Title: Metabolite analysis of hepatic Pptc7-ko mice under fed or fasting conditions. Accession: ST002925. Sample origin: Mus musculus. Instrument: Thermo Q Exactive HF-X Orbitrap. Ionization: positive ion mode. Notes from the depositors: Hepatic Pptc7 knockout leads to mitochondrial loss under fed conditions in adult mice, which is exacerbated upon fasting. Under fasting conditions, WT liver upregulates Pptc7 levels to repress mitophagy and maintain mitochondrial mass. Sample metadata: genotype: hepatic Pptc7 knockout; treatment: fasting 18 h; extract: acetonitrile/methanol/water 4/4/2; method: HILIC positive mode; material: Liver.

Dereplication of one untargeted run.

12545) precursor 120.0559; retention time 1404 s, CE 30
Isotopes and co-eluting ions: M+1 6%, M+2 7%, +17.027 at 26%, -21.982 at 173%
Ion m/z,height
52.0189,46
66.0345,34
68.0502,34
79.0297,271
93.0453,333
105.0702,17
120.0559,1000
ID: Composition C6H6N3+; not identified further.
Assigned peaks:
  52.0189 C3H2N+ (loss of C3H4N2)
  66.0345 C4H4N+ (loss of C2H2N2)
  79.0297 C4H3N2+ (loss of C2H3N)
  93.0453 C5H5N2+ (loss of HCN)
  120.0559 C6H6N3+ (precursor)

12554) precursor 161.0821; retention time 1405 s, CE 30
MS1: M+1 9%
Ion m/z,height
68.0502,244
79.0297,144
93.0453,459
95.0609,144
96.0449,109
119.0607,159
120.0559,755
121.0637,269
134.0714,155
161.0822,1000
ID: Composition C8H9N4+; not identified further.
Assigned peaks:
  68.0502 C4H6N+ (loss of C4H3N3)
  79.0297 C4H3N2+ (loss of C4H6N2)
  93.0453 C5H5N2+ (loss of C3H4N2)
  95.0609 C5H7N2+ (loss of C3H2N2)
  119.0607 C7H7N2+ (loss of CH2N2)
  120.0559 C6H6N3+ (loss of C2H3N)
  121.0637 C6H7N3+•
  134.0714 C7H8N3+ (loss of HCN)
  161.0822 C8H9N4+ (precursor)

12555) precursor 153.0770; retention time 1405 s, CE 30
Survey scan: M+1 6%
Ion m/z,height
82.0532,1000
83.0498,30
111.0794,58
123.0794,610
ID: C6H9N4O+; most likely C6H8N4O as [M+H]+. No structure assigned.
Possible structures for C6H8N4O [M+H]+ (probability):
  0.08 2-methyl-5-(nitrosomethyl)pyrimidin-4-amine, Cc1ncc(CN=O)c(N)n1
  0.04 N-(2,6-dimethylpyrimidin-4-yl)nitrous amide, Cc1cc(NN=O)nc(C)n1
  0.88 not listed

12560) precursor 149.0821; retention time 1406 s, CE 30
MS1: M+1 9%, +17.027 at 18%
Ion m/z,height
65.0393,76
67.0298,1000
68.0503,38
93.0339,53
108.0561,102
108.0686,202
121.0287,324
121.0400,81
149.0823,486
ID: Composition C7H9N4+; not identified further.
Assigned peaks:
  65.0393 C5H5+ (loss of C2H4N4)
  67.0298 C3H3N2+ (loss of C4H6N2)
  108.0561 C5H6N3+ (loss of C2H3N)
  108.0686 C6H8N2+•
  149.0823 C7H9N4+ (precursor)
Possible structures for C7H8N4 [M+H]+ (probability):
  0.40 (2,6-dimethylpyrimidin-4-yl)cyanamide, Cc1cc(NC#N)nc(C)n1
  0.08 5,7-dimethyl-[1,2,4]triazolo[1,5-a]pyrimidine, Cc1cc(C)n2ncnc2n1
  0.06 (4,6-Dimethylpyrimidin-2-yl)cyanamide, Cc1cc(C)nc(NC#N)n1
  0.46 not listed

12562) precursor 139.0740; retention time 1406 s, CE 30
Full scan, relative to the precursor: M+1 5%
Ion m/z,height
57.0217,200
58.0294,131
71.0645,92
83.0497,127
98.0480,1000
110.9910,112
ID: Unassigned.

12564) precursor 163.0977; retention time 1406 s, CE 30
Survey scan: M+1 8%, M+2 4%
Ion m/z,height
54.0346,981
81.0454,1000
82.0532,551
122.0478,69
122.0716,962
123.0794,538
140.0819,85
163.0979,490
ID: Composition C8H11N4+; not identified further.
Assigned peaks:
  54.0346 C3H4N+
  81.0454 C4H5N2+ (loss of C4H6N2)
  122.0716 C6H8N3+ (loss of C2H3N)
  123.0794 C6H9N3+•
  163.0979 C8H11N4+ (precursor)

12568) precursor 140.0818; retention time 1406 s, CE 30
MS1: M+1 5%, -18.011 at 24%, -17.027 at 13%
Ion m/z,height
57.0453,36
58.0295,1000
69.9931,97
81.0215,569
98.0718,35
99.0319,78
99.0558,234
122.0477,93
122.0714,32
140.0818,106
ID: Composition C6H10N3O+; not identified further.
Assigned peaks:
  58.0295 C2H4NO+ (loss of C4H6N2)
  81.0215 C4H3NO+•
  99.0558 C4H7N2O+ (loss of C2H3N)
  140.0818 C6H10N3O+ (precursor)
Possible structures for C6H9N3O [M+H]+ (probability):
  0.11 2-methoxy-4,6-dimethyl-1,3,5-triazine, COc1nc(C)nc(C)n1
  0.89 not listed

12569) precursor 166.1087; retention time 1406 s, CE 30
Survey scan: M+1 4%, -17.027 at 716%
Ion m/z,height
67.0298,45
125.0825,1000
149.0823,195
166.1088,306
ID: Composition C7H12N5+; not identified further.
Assigned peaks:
  67.0298 C3H3N2+ (loss of C4H9N3)
  125.0825 C5H9N4+ (loss of C2H3N)
  149.0823 C7H9N4+ (loss of NH3)
  166.1088 C7H12N5+ (precursor)

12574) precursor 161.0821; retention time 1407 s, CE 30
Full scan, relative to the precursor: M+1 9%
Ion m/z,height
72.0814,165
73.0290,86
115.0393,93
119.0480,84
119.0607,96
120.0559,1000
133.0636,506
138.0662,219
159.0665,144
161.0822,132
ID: Composition C8H9N4+; not identified further.
Assigned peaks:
  119.0607 C7H7N2+ (loss of CH2N2)
  120.0559 C6H6N3+ (loss of C2H3N)
  133.0636 C7H7N3+•
  161.0822 C8H9N4+ (precursor)

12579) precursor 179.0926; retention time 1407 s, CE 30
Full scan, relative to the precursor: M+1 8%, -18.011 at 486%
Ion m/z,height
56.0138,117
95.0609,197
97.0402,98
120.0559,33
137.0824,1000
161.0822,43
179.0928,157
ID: Composition C8H11N4O+; not identified further.
Assigned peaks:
  56.0138 C2H2NO+
  95.0609 C5H7N2+ (loss of C3H4N2O)
  97.0402 C4H5N2O+ (loss of C4H6N2)
  137.0824 C6H9N4+ (loss of C2H2O)
  161.0822 C8H9N4+ (loss of H2O)
  179.0928 C8H11N4O+ (precursor)

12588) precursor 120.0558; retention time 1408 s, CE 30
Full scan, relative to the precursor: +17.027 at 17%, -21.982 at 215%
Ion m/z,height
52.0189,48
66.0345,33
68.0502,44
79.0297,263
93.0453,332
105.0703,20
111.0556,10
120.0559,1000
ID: Composition C6H6N3+; not identified further.
Assigned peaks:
  52.0189 C3H2N+ (loss of C3H4N2)
  66.0345 C4H4N+ (loss of C2H2N2)
  79.0297 C4H3N2+ (loss of C2H3N)
  93.0453 C5H5N2+ (loss of HCN)
  120.0559 C6H6N3+ (precursor)

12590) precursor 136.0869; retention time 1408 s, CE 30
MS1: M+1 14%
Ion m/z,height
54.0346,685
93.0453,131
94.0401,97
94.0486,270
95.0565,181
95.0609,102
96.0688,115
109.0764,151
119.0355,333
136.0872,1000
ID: Composition C7H10N3+; not identified further.
Assigned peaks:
  54.0346 C3H4N+ (loss of C4H6N2)
  93.0453 C5H5N2+ (loss of C2H5N)
  94.0401 C4H4N3+ (loss of C3H6)
  95.0609 C5H7N2+ (loss of C2H3N)
  109.0764 C6H9N2+ (loss of HCN)
  136.0872 C7H10N3+ (precursor)

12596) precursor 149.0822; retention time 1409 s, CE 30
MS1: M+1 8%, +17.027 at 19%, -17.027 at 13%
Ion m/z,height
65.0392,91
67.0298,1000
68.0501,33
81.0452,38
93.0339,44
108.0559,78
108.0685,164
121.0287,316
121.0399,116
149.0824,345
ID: Composition C7H9N4+; not identified further.
Assigned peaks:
  65.0392 C5H5+ (loss of C2H4N4)
  67.0298 C3H3N2+ (loss of C4H6N2)
  108.0559 C5H6N3+ (loss of C2H3N)
  108.0685 C6H8N2+•
  149.0824 C7H9N4+ (precursor)
Possible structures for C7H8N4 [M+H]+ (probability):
  0.40 (2,6-dimethylpyrimidin-4-yl)cyanamide, Cc1cc(NC#N)nc(C)n1
  0.08 5,7-dimethyl-[1,2,4]triazolo[1,5-a]pyrimidine, Cc1cc(C)n2ncnc2n1
  0.06 (4,6-Dimethylpyrimidin-2-yl)cyanamide, Cc1cc(C)nc(NC#N)n1
  0.46 not listed

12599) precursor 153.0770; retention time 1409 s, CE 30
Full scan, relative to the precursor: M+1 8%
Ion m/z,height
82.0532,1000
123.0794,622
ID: C6H9N4O+; most likely C6H8N4O as [M+H]+. No structure assigned.
Possible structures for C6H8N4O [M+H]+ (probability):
  0.08 2-methyl-5-(nitrosomethyl)pyrimidin-4-amine, Cc1ncc(CN=O)c(N)n1
  0.04 N-(2,6-dimethylpyrimidin-4-yl)nitrous amide, Cc1cc(NN=O)nc(C)n1
  0.88 not listed

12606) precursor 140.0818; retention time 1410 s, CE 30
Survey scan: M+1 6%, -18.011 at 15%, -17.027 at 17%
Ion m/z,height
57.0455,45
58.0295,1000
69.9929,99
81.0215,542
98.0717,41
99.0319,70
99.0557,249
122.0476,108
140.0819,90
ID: Composition C6H10N3O+; not identified further.
Assigned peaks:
  57.0455 C2H5N2+ (loss of C4H5NO)
  58.0295 C2H4NO+ (loss of C4H6N2)
  81.0215 C4H3NO+•
  98.0717 C4H8N3+ (loss of C2H2O)
  99.0557 C4H7N2O+ (loss of C2H3N)
  122.0476 C6H6N2O+•
  140.0819 C6H10N3O+ (precursor)
Possible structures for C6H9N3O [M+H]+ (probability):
  0.11 2-methoxy-4,6-dimethyl-1,3,5-triazine, COc1nc(C)nc(C)n1
  0.89 not listed

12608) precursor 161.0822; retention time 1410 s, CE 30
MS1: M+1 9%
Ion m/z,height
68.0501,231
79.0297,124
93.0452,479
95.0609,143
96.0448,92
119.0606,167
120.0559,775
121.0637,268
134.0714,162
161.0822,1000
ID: Composition C8H9N4+; not identified further.
Assigned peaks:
  68.0501 C4H6N+ (loss of C4H3N3)
  79.0297 C4H3N2+ (loss of C4H6N2)
  93.0452 C5H5N2+ (loss of C3H4N2)
  95.0609 C5H7N2+ (loss of C3H2N2)
  119.0606 C7H7N2+ (loss of CH2N2)
  120.0559 C6H6N3+ (loss of C2H3N)
  121.0637 C6H7N3+•
  134.0714 C7H8N3+ (loss of HCN)
  161.0822 C8H9N4+ (precursor)

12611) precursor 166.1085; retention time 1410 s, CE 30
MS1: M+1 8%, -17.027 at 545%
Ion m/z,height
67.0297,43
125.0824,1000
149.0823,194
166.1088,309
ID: Composition C7H12N5+; not identified further.
Assigned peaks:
  67.0297 C3H3N2+ (loss of C4H9N3)
  125.0824 C5H9N4+ (loss of C2H3N)
  149.0823 C7H9N4+ (loss of NH3)
  166.1088 C7H12N5+ (precursor)

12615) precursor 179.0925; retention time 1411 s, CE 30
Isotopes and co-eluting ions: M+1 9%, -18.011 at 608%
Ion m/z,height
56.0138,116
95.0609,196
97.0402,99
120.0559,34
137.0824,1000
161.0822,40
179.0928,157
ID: Composition C8H11N4O+; not identified further.
Assigned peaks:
  56.0138 C2H2NO+
  95.0609 C5H7N2+ (loss of C3H4N2O)
  97.0402 C4H5N2O+ (loss of C4H6N2)
  137.0824 C6H9N4+ (loss of C2H2O)
  179.0928 C8H11N4O+ (precursor)

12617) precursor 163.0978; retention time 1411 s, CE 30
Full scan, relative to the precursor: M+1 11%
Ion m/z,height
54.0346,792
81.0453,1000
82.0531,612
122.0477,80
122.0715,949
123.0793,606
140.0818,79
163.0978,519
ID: Composition C8H11N4+; not identified further.
Assigned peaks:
  54.0346 C3H4N+
  81.0453 C4H5N2+ (loss of C4H6N2)
  122.0715 C6H8N3+ (loss of C2H3N)
  123.0793 C6H9N3+•
  163.0978 C8H11N4+ (precursor)

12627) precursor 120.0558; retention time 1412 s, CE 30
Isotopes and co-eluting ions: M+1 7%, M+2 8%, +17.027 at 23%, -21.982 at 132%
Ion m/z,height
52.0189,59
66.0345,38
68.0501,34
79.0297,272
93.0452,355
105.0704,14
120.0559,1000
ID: Composition C6H6N3+; not identified further.
Assigned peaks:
  52.0189 C3H2N+ (loss of C3H4N2)
  66.0345 C4H4N+ (loss of C2H2N2)
  79.0297 C4H3N2+ (loss of C2H3N)
  93.0452 C5H5N2+ (loss of HCN)
  120.0559 C6H6N3+ (precursor)

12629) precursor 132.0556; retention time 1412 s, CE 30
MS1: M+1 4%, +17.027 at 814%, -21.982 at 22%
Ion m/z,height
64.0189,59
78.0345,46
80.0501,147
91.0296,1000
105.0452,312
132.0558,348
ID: Composition C7H6N3+; not identified further.
Assigned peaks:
  64.0189 C4H2N+ (loss of C3H4N2)
  78.0345 C5H4N+ (loss of C2H2N2)
  91.0296 C5H3N2+ (loss of C2H3N)
  105.0452 C6H5N2+ (loss of HCN)
  132.0558 C7H6N3+ (precursor)

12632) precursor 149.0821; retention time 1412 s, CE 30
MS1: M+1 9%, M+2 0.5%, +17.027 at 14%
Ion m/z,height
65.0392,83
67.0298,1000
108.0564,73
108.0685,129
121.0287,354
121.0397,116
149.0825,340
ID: Composition C7H9N4+; not identified further.
Assigned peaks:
  65.0392 C5H5+ (loss of C2H4N4)
  67.0298 C3H3N2+ (loss of C4H6N2)
  108.0564 C5H6N3+ (loss of C2H3N)
  108.0685 C6H8N2+•
  149.0825 C7H9N4+ (precursor)
Possible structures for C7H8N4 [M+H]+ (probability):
  0.40 (2,6-dimethylpyrimidin-4-yl)cyanamide, Cc1cc(NC#N)nc(C)n1
  0.08 5,7-dimethyl-[1,2,4]triazolo[1,5-a]pyrimidine, Cc1cc(C)n2ncnc2n1
  0.06 (4,6-Dimethylpyrimidin-2-yl)cyanamide, Cc1cc(C)nc(NC#N)n1
  0.46 not listed

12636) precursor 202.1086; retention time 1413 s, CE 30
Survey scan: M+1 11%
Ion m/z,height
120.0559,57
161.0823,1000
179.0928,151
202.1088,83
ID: Composition C10H12N5+; not identified further.
Assigned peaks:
  120.0559 C6H6N3+ (loss of C4H6N2)
  161.0823 C8H9N4+ (loss of C2H3N)
  202.1088 C10H12N5+ (precursor)

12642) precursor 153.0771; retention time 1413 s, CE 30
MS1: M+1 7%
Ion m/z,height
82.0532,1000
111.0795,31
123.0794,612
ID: C6H9N4O+; most likely C6H8N4O as [M+H]+. No structure assigned.
Possible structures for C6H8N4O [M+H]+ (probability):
  0.08 2-methyl-5-(nitrosomethyl)pyrimidin-4-amine, Cc1ncc(CN=O)c(N)n1
  0.04 N-(2,6-dimethylpyrimidin-4-yl)nitrous amide, Cc1cc(NN=O)nc(C)n1
  0.88 not listed

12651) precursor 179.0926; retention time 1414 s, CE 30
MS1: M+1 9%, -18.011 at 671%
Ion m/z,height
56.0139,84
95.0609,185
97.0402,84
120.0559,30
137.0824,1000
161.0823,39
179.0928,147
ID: Composition C8H11N4O+; not identified further.
Assigned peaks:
  56.0139 C2H2NO+
  95.0609 C5H7N2+ (loss of C3H4N2O)
  97.0402 C4H5N2O+ (loss of C4H6N2)
  137.0824 C6H9N4+ (loss of C2H2O)
  179.0928 C8H11N4O+ (precursor)

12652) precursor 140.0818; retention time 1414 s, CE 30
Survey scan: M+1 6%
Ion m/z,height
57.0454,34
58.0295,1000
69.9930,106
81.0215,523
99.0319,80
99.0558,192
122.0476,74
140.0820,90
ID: Composition C6H10N3O+; not identified further.
Assigned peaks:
  58.0295 C2H4NO+ (loss of C4H6N2)
  81.0215 C4H3NO+•
  99.0558 C4H7N2O+ (loss of C2H3N)
  140.0820 C6H10N3O+ (precursor)
Possible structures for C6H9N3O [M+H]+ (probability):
  0.11 2-methoxy-4,6-dimethyl-1,3,5-triazine, COc1nc(C)nc(C)n1
  0.89 not listed

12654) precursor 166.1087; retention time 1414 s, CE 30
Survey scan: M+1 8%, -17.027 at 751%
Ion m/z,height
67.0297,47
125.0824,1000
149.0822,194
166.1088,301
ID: Composition C7H12N5+; not identified further.
Assigned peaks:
  67.0297 C3H3N2+ (loss of C4H9N3)
  125.0824 C5H9N4+ (loss of C2H3N)
  149.0822 C7H9N4+ (loss of NH3)
  166.1088 C7H12N5+ (precursor)

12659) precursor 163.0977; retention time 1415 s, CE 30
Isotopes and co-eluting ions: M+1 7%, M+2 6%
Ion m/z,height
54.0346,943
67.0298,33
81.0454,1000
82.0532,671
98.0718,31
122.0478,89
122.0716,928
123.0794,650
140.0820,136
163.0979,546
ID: Composition C8H11N4+; not identified further.
Assigned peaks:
  54.0346 C3H4N+
  81.0454 C4H5N2+ (loss of C4H6N2)
  122.0716 C6H8N3+ (loss of C2H3N)
  123.0794 C6H9N3+•
  163.0979 C8H11N4+ (precursor)

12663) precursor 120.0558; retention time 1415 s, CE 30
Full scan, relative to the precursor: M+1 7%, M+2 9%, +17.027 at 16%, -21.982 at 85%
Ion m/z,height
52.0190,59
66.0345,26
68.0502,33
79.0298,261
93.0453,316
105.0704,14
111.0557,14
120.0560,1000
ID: Composition C6H6N3+; not identified further.
Assigned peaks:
  52.0190 C3H2N+ (loss of C3H4N2)
  66.0345 C4H4N+ (loss of C2H2N2)
  79.0298 C4H3N2+ (loss of C2H3N)
  93.0453 C5H5N2+ (loss of HCN)
  120.0560 C6H6N3+ (precursor)

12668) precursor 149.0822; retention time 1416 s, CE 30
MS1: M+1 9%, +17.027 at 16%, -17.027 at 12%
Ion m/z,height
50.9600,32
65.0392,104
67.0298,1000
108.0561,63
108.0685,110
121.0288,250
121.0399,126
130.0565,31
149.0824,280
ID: Composition C7H9N4+; not identified further.
Assigned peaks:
  65.0392 C5H5+ (loss of C2H4N4)
  67.0298 C3H3N2+ (loss of C4H6N2)
  108.0561 C5H6N3+ (loss of C2H3N)
  108.0685 C6H8N2+•
  149.0824 C7H9N4+ (precursor)
Possible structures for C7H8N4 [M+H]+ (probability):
  0.40 (2,6-dimethylpyrimidin-4-yl)cyanamide, Cc1cc(NC#N)nc(C)n1
  0.08 5,7-dimethyl-[1,2,4]triazolo[1,5-a]pyrimidine, Cc1cc(C)n2ncnc2n1
  0.06 (4,6-Dimethylpyrimidin-2-yl)cyanamide, Cc1cc(C)nc(NC#N)n1
  0.46 not listed

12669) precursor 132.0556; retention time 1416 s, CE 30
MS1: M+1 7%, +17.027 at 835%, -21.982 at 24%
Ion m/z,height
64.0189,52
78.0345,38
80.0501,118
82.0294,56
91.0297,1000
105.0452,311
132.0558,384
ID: Composition C7H6N3+; not identified further.
Assigned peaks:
  64.0189 C4H2N+ (loss of C3H4N2)
  91.0297 C5H3N2+ (loss of C2H3N)
  105.0452 C6H5N2+ (loss of HCN)
  132.0558 C7H6N3+ (precursor)

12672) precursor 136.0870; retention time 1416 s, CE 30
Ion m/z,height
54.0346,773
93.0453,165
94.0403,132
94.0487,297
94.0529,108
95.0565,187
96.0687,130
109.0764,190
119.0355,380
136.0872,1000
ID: Composition C7H10N3+; not identified further.
Assigned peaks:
  54.0346 C3H4N+ (loss of C4H6N2)
  93.0453 C5H5N2+ (loss of C2H5N)
  94.0403 C4H4N3+ (loss of C3H6)
  94.0529 C5H6N2+•
  109.0764 C6H9N2+ (loss of HCN)
  136.0872 C7H10N3+ (precursor)

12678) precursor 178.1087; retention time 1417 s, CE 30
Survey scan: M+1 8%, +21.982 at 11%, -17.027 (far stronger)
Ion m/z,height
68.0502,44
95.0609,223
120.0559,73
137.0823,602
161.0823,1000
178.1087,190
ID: Composition C8H12N5+; not identified further.
Assigned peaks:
  68.0502 C4H6N+
  95.0609 C5H7N2+ (loss of C3H5N3)
  120.0559 C6H6N3+ (loss of C2H6N2)
  137.0823 C6H9N4+ (loss of C2H3N)
  161.0823 C8H9N4+ (loss of NH3)
  178.1087 C8H12N5+ (precursor)

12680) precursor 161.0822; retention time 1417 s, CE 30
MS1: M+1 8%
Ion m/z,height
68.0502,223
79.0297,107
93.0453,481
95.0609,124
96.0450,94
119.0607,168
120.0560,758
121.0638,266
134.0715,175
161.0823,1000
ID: Composition C8H9N4+; not identified further.
Assigned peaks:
  68.0502 C4H6N+ (loss of C4H3N3)
  79.0297 C4H3N2+ (loss of C4H6N2)
  93.0453 C5H5N2+ (loss of C3H4N2)
  95.0609 C5H7N2+ (loss of C3H2N2)
  119.0607 C7H7N2+ (loss of CH2N2)
  120.0560 C6H6N3+ (loss of C2H3N)
  121.0638 C6H7N3+•
  134.0715 C7H8N3+ (loss of HCN)
  161.0823 C8H9N4+ (precursor)

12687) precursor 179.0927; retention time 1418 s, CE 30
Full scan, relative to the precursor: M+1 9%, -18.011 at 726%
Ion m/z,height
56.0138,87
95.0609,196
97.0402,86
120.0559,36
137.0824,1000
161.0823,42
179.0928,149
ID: Composition C8H11N4O+; not identified further.
Assigned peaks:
  56.0138 C2H2NO+
  95.0609 C5H7N2+ (loss of C3H4N2O)
  97.0402 C4H5N2O+ (loss of C4H6N2)
  137.0824 C6H9N4+ (loss of C2H2O)
  161.0823 C8H9N4+ (loss of H2O)
  179.0928 C8H11N4O+ (precursor)

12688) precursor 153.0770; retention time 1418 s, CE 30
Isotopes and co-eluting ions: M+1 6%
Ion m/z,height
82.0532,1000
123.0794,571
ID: C6H9N4O+; most likely C6H8N4O as [M+H]+. No structure assigned.
Possible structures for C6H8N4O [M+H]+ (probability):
  0.08 2-methyl-5-(nitrosomethyl)pyrimidin-4-amine, Cc1ncc(CN=O)c(N)n1
  0.04 N-(2,6-dimethylpyrimidin-4-yl)nitrous amide, Cc1cc(NN=O)nc(C)n1
  0.88 not listed

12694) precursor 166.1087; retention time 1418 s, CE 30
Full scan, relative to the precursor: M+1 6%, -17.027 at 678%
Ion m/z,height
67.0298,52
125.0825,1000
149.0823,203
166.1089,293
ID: Composition C7H12N5+; not identified further.
Assigned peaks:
  67.0298 C3H3N2+ (loss of C4H9N3)
  125.0825 C5H9N4+ (loss of C2H3N)
  149.0823 C7H9N4+ (loss of NH3)
  166.1089 C7H12N5+ (precursor)

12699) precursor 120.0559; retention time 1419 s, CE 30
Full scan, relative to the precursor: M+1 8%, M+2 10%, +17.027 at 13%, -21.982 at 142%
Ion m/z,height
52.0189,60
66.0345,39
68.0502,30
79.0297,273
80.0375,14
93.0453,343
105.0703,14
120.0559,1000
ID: Composition C6H6N3+; not identified further.
Assigned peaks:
  52.0189 C3H2N+ (loss of C3H4N2)
  66.0345 C4H4N+ (loss of C2H2N2)
  79.0297 C4H3N2+ (loss of C2H3N)
  93.0453 C5H5N2+ (loss of HCN)
  120.0559 C6H6N3+ (precursor)
